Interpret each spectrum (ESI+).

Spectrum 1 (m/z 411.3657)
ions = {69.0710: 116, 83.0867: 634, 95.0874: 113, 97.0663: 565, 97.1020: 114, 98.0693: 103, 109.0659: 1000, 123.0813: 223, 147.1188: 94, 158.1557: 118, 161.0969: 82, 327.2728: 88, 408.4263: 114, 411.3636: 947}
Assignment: C29H47O+; most likely C29H46O as [M+H]+. No structure assigned. It comes off at 667 s.
Structure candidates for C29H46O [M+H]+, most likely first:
Stigmasta-4,22-dien-3-one, CCC(C=CC(C)C1CCC2C3CCC4=CC(=O)CCC4(C)C3CCC12C)C(C)C (0.49)
C=C(C)C(C)(C)CCC(C)C1CCC2C3CCC4=CC(=O)CCC4(C)C3CCC12C (0.04)
CCC(=CCC(C)C)C(C)C1CCC2C3CCC4=CC(=O)CCC4(C)C3CCC12C (0.04)
something else (0.43)
Peak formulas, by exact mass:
69.0710 = C5H9+
83.0867 = C6H11+
95.0874 = C7H11+
97.0663 = C6H9O+
97.1020 = C7H13+
109.0659 = C7H9O+
123.0813 = C8H11O+
147.1188 = C11H15+
161.0969 = C11H13O+
327.2728 = C23H35O+
411.3636 = C29H47O+ precursor

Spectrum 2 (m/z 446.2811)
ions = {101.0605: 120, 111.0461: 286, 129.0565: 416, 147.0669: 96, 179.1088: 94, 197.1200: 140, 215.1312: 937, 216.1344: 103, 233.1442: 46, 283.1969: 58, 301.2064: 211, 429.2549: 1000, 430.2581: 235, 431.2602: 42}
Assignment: Composition C22H40NO8+; not identified further. It comes off at 419 s.
Peak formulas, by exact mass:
101.0605 = C5H9O2+
111.0461 = C6H7O2+
129.0565 = C6H9O3+
147.0669 = C6H11O4+
179.1088 = C11H15O2+
197.1200 = C11H17O3+
429.2549 = C22H37O8+

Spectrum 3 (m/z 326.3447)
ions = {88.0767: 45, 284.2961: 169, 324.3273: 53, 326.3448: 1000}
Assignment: C21H44NO+; most likely C21H43NO as [M+H]+. No structure assigned. It comes off at 581 s.
Structure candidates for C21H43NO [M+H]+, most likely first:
N-propyloctadecanamide, CCCCCCCCCCCCCCCCCC(=O)NCCC (0.12)
N-propan-2-yloctadecanamide, CCCCCCCCCCCCCCCCCC(=O)NC(C)C (0.06)
something else (0.82)
Peak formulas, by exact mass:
88.0767 = C4H10NO+
284.2961 = C18H38NO+
326.3448 = C21H44NO+ precursor

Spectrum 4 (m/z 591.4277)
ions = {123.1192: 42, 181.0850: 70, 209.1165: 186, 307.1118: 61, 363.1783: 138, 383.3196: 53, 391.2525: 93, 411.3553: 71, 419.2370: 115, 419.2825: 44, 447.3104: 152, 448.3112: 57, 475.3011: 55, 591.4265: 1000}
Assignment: No confident match or formula. It comes off at 630 s.

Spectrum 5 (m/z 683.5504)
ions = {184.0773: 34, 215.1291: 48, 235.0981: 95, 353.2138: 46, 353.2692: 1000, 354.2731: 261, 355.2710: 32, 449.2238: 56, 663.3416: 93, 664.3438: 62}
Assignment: Composition C38H76NaO8+; not identified further. It comes off at 503 s.
Peak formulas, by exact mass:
215.1291 = C11H19O4+

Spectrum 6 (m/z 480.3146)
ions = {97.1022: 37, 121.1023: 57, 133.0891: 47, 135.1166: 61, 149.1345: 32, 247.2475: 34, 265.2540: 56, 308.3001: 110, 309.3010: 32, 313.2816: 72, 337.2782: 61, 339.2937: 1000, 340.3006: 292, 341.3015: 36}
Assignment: Composition C23H47NO7P+; not identified further. Class: Glycerophospholipids. It comes off at 423 s.
Peak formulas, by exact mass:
121.1023 = C9H13+
135.1166 = C10H15+
265.2540 = C18H33O+
337.2782 = C21H37O3+
339.2937 = C21H39O3+

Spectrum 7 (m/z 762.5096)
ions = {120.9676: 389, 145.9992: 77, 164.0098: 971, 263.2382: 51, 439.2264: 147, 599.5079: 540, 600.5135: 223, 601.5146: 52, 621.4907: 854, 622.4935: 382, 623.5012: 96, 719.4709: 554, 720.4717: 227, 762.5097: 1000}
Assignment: C41H74NNaO8P+; most likely C41H74NO8P as [M+Na]+. No structure assigned. It comes off at 653 s.
Peak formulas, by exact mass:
120.9676 = C2H2O4P+
719.4709 = C39H69NaO8P+
762.5097 = C41H74NNaO8P+ precursor

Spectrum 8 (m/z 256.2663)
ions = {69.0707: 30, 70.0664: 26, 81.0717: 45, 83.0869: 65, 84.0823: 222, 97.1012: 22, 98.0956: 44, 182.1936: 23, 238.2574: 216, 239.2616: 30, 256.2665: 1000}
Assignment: C16H34NO+; most likely C16H33NO as [M+H]+. No structure assigned. It comes off at 551 s.
Peak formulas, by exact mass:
69.0707 = C5H9+
70.0664 = C4H8N+
81.0717 = C6H9+
83.0869 = C6H11+
84.0823 = C5H10N+
97.1012 = C7H13+
98.0956 = C6H12N+
256.2665 = C16H34NO+ precursor

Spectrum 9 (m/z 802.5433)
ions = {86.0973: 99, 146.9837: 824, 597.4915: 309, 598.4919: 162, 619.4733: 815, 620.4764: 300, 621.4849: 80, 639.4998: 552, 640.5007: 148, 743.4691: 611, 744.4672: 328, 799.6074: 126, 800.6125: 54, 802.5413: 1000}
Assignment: Lipid PC 36:5 (C44H78NO8P, [M+Na]+); chains and positions are not fixed. It comes off at 689 s.
Peak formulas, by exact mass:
86.0973 = C5H12N+
743.4691 = C41H69NaO8P+
744.4672 = C40H68NNaO8P+
802.5413 = C44H78NNaO8P+ precursor

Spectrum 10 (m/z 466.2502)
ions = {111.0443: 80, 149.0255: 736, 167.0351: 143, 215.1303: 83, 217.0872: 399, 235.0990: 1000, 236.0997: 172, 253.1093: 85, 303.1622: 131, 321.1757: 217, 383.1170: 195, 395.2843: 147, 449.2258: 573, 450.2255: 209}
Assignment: Composition C24H36NO8+; not identified further. It comes off at 447 s.
Peak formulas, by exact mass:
111.0443 = C6H7O2+
149.0255 = C8H5O3+
167.0351 = C8H7O4+
215.1303 = C11H19O4+
217.0872 = C13H13O3+
235.0990 = C13H15O4+
253.1093 = C13H17O5+
303.1622 = C18H23O4+

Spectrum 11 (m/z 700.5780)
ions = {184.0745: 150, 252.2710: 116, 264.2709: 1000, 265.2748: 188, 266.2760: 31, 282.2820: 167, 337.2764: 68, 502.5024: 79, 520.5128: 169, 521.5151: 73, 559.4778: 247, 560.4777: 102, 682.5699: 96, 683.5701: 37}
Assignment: Level 3: HexCer 18:1;O2/16:0 | C40H77NO8 | [M+H]+. It comes off at 628 s.
Peak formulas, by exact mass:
252.2710 = C17H34N+
264.2709 = C18H34N+
282.2820 = C18H36NO+
337.2764 = C21H37O3+
502.5024 = C34H64NO+
520.5128 = C34H66NO2+
682.5699 = C40H76NO7+

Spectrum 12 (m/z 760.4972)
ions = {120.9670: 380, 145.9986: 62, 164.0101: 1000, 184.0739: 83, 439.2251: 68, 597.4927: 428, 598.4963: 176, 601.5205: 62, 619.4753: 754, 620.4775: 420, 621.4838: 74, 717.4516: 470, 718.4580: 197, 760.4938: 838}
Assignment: Composition C41H72NNaO8P+; not identified further. It comes off at 606 s.
Peak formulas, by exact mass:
145.9986 = C2H6NNaO3P+
717.4516 = C39H67NaO8P+
760.4938 = C41H72NNaO8P+ precursor

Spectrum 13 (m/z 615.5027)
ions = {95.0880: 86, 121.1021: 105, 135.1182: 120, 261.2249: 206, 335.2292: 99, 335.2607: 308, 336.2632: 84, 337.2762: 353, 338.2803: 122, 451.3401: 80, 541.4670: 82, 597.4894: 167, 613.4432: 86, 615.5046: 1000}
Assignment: C39H67O5+; most likely C39H66O5 as [M+H]+. No structure assigned. It comes off at 597 s.
Peak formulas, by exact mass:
121.1021 = C9H13+
135.1182 = C10H15+
261.2249 = C18H29O+
335.2607 = C21H35O3+
337.2762 = C21H37O3+
451.3401 = C27H47O5+
541.4670 = C36H61O3+
597.4894 = C39H65O4+
615.5046 = C39H67O5+ precursor

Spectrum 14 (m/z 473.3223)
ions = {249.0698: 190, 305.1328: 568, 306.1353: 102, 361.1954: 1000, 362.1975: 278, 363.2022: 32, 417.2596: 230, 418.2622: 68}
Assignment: C29H46O3P+; most likely C29H45O3P as [M+H]+. No structure assigned. It comes off at 587 s.
Structure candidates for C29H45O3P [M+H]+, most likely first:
CC(C)(C)c1ccc(OP(C)(=O)Oc2ccc(C(C)(C)C)cc2C(C)(C)C)c(C(C)(C)C)c1 (0.25)
bis(2,4-ditert-butylphenyl) methyl phosphite, COP(Oc1ccc(C(C)(C)C)cc1C(C)(C)C)Oc1ccc(C(C)(C)C)cc1C(C)(C)C (0.14)
Cc1cc(C(C)(C)C)c(OP(O)Oc2ccc(C(C)(C)C)cc2C(C)(C)C)c(C(C)(C)C)c1 (0.11)
something else (0.50)
Peak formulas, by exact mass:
305.1328 = C17H22O3P+
361.1954 = C21H30O3P+
417.2596 = C25H38O3P+

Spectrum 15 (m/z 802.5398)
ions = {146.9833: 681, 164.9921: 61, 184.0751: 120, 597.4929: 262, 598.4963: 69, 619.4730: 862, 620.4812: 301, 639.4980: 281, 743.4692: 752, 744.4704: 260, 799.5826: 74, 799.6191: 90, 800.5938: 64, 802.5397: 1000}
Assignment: Lipid PC 36:5 (C44H78NO8P, [M+Na]+); chains and positions are not fixed. It comes off at 694 s.
Peak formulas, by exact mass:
164.9921 = C2H7NaO5P+
743.4692 = C41H69NaO8P+
802.5397 = C44H78NNaO8P+ precursor

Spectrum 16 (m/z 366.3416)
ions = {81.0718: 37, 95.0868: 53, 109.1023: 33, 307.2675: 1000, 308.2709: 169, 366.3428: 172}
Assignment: C23H44NO2+; most likely C23H44NO2 as [M]+. No structure assigned. It comes off at 442 s.
Peak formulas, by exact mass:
95.0868 = C7H11+
307.2675 = C20H35O2+

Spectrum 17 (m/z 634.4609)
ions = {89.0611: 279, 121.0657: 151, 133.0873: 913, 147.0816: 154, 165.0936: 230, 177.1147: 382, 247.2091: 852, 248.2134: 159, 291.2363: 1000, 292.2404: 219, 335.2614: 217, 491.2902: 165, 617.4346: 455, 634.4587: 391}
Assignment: Composition C33H64NO10+; not identified further. It comes off at 454 s.
Peak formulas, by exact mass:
89.0611 = C4H9O2+
121.0657 = C8H9O+
133.0873 = C6H13O3+
147.0816 = C10H11O+
247.2091 = C17H27O+
291.2363 = C19H31O2+
335.2614 = C21H35O3+
491.2902 = C24H43O10+
617.4346 = C33H61O10+
634.4587 = C33H64NO10+ precursor

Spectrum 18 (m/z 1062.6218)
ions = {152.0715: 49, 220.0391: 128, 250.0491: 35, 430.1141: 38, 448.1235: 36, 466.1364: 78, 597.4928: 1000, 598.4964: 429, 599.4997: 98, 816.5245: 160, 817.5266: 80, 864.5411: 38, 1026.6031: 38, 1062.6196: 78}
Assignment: No annotation. It comes off at 569 s.

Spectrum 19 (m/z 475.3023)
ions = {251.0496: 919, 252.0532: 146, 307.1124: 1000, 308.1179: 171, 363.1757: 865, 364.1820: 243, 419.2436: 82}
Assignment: C28H44O4P+; most likely C28H43O4P as [M+H]+. No structure assigned. It comes off at 496 s.
Structure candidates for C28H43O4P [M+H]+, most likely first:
bis(2,4-ditert-butylphenyl) hydrogen phosphate, CC(C)(C)c1ccc(OP(=O)(O)Oc2ccc(C(C)(C)C)cc2C(C)(C)C)c(C(C)(C)C)c1 (0.30)
bis(2,6-ditert-butylphenyl) hydrogen phosphate, CC(C)(C)c1cccc(C(C)(C)C)c1OP(=O)(O)Oc1c(C(C)(C)C)cccc1C(C)(C)C (0.07)
CC(C)(C)CC(C)(C)c1ccc(OP(=O)(O)Oc2ccc(C(C)(C)CC(C)(C)C)cc2)cc1 (0.04)
bis(3,5-ditert-butylphenyl) hydrogen phosphate, CC(C)(C)c1cc(OP(=O)(O)Oc2cc(C(C)(C)C)cc(C(C)(C)C)c2)cc(C(C)(C)C)c1 (0.03)
something else (0.56)
Peak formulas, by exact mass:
307.1124 = C16H20O4P+
363.1757 = C20H28O4P+

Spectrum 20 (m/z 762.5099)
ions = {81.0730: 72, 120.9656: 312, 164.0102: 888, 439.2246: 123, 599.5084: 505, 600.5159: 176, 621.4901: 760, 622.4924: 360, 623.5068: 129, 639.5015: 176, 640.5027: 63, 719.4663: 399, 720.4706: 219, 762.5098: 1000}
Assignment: C41H74NNaO8P+; most likely C41H74NO8P as [M+Na]+. No structure assigned. It comes off at 690 s.
Peak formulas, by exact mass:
719.4663 = C39H69NaO8P+
762.5098 = C41H74NNaO8P+ precursor

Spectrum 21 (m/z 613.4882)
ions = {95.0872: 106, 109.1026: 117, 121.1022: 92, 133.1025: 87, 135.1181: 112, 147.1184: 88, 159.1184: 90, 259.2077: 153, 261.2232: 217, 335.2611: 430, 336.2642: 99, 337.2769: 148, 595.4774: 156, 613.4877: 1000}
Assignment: C39H65O5+; most likely C39H64O5 as [M+H]+. No structure assigned. It comes off at 576 s.
Peak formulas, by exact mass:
95.0872 = C7H11+
109.1026 = C8H13+
121.1022 = C9H13+
133.1025 = C10H13+
135.1181 = C10H15+
147.1184 = C11H15+
159.1184 = C12H15+
259.2077 = C18H27O+
261.2232 = C18H29O+
335.2611 = C21H35O3+
337.2769 = C21H37O3+
595.4774 = C39H63O4+
613.4877 = C39H65O5+ precursor

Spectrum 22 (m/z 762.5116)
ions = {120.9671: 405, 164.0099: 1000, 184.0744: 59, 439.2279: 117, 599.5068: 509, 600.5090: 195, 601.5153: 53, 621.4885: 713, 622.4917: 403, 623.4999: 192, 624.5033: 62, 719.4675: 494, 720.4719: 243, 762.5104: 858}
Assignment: Composition C41H74NNaO8P+; not identified further. It comes off at 648 s.
Peak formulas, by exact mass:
719.4675 = C39H69NaO8P+
762.5104 = C41H74NNaO8P+ precursor

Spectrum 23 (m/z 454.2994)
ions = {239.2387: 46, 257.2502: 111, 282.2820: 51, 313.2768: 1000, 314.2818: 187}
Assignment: Composition C21H45NO7P+; not identified further. It comes off at 411 s.
Peak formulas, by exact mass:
239.2387 = C16H31O+
257.2502 = C16H33O2+
282.2820 = C18H36NO+
313.2768 = C19H37O3+

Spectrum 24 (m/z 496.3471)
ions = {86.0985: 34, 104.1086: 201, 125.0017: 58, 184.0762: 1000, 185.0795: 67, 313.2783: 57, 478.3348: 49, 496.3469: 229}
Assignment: Composition C24H51NO7P+; not identified further. It comes off at 420 s.
Peak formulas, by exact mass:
104.1086 = C5H14NO+
125.0017 = C2H6O4P+
184.0762 = C12H10NO+
478.3348 = C24H49NO6P+
496.3469 = C24H51NO7P+ precursor

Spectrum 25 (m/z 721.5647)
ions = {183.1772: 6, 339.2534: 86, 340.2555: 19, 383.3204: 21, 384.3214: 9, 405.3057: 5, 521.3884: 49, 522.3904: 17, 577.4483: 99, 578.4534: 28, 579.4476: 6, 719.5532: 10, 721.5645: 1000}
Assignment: Unknown. It comes off at 680 s.

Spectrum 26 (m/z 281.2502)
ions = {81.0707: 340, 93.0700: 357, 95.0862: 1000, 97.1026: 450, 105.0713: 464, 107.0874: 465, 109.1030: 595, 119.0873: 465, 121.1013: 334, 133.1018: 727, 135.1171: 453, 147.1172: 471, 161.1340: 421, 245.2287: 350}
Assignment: Composition C18H33O2+; not identified further. It comes off at 515 s.
Peak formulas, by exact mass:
81.0707 = C6H9+
93.0700 = C7H9+
95.0862 = C7H11+
97.1026 = C7H13+
105.0713 = C8H9+
107.0874 = C8H11+
109.1030 = C8H13+
119.0873 = C9H11+
121.1013 = C9H13+
133.1018 = C10H13+
135.1171 = C10H15+
147.1172 = C11H15+
245.2287 = C18H29+

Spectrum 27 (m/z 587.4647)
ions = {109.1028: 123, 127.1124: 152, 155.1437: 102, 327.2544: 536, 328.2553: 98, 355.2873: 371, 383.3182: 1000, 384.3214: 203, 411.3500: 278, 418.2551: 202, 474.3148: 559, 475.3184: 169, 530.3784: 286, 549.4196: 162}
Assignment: No annotation. It comes off at 671 s.

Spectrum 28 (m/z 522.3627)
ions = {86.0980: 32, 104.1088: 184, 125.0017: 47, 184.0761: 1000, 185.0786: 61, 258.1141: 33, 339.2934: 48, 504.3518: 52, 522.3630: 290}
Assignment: Composition C26H53NO7P+; not identified further. Class: Glycerophospholipids. It comes off at 429 s.
Peak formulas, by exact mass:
104.1088 = C5H14NO+
125.0017 = C2H6O4P+
504.3518 = C26H51NO6P+
522.3630 = C26H53NO7P+ precursor

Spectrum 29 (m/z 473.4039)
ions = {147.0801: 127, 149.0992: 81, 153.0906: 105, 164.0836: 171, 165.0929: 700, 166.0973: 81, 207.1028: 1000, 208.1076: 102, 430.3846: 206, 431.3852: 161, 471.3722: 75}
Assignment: [M+H]+ of C31H52O3: alpha-TOCHOPHERYL ACETATE, CC(=O)Oc1c(C)c(C)c2c(c1C)CCC(C)(CCCC(C)CCCC(C)CCCC(C)C)O2, or an isomer much like it. It comes off at 687 s.
Structure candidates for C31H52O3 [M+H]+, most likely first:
alpha-TOCHOPHERYL ACETATE, CC(=O)Oc1c(C)c(C)c2c(c1C)CCC(C)(CCCC(C)CCCC(C)CCCC(C)C)O2 (0.40)
Cc1c(C)c2c(c(C)c1OCC=O)CCC(C)(CCCC(C)CCCC(C)CCCC(C)C)O2 (0.13)
CCC1COc2c(C)c(C)c(OC(C)=O)c(C)c2C1CCC(C)CCCC(C)CCCC(C)C (0.09)
CC(=O)Oc1c(C)c(C)c2c(c1C)CC(C)(C)C(CCC(C)CCCC(C)CCCC(C)C)O2 (0.06)
something else (0.32)
Peak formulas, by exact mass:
147.0801 = C10H11O+
153.0906 = C9H13O2+
165.0929 = C10H13O2+
207.1028 = C12H15O3+

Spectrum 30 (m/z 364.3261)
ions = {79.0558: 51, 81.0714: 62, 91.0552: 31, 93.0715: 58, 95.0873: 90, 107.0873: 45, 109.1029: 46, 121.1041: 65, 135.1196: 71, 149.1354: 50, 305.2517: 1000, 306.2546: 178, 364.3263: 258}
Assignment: C23H42NO2+; most likely C23H42NO2 as [M]+. No structure assigned. It comes off at 423 s.
Peak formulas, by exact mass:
79.0558 = C6H7+
81.0714 = C6H9+
93.0715 = C7H9+
95.0873 = C7H11+
107.0873 = C8H11+
109.1029 = C8H13+
305.2517 = C20H33O2+
364.3263 = C23H42NO2+ precursor

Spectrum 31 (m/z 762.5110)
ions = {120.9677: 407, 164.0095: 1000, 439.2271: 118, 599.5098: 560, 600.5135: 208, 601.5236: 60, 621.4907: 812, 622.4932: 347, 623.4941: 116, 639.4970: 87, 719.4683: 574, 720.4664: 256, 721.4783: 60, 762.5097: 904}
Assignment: C41H74NNaO8P+; most likely C41H74NO8P as [M+Na]+. No structure assigned. It comes off at 684 s.
Peak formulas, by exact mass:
120.9677 = C2H2O4P+
164.0095 = C2H8NNaO4P+
719.4683 = C39H69NaO8P+
720.4664 = C38H68NNaO8P+
762.5097 = C41H74NNaO8P+ precursor

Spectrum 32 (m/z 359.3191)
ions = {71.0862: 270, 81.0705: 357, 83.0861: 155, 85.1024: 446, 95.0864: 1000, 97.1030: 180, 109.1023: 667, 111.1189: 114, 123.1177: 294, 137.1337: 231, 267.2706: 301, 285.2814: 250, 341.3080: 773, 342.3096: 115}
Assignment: MG 18:0, C21H42O4, [M+H]+ (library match). Branching and the place of the chain on the backbone are not determined. It comes off at 548 s.
Peak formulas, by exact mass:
71.0862 = C5H11+
81.0705 = C6H9+
83.0861 = C6H11+
85.1024 = C6H13+
95.0864 = C7H11+
97.1030 = C7H13+
109.1023 = C8H13+
111.1189 = C8H15+
123.1177 = C9H15+
137.1337 = C10H17+
267.2706 = C18H35O+
285.2814 = C18H37O2+
341.3080 = C21H41O3+

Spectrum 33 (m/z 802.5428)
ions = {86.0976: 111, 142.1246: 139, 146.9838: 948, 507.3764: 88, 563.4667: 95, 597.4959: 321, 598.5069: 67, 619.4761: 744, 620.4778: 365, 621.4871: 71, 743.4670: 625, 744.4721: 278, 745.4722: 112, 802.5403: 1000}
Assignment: Lipid PC 36:5 (C44H78NO8P, [M+Na]+); chains and positions are not fixed. It comes off at 711 s.
Peak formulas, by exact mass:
86.0976 = C5H12N+
142.1246 = C8H16NO+
743.4670 = C41H69NaO8P+
802.5403 = C44H78NNaO8P+ precursor

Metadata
Source given for the study: food metagenome
Mass spectrometer: maXis
Study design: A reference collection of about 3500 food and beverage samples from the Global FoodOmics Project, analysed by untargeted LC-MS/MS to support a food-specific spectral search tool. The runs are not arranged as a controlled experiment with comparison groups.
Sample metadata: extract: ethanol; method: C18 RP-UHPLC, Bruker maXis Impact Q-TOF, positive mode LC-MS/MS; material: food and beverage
Title: Global Foodomics dataset 3500
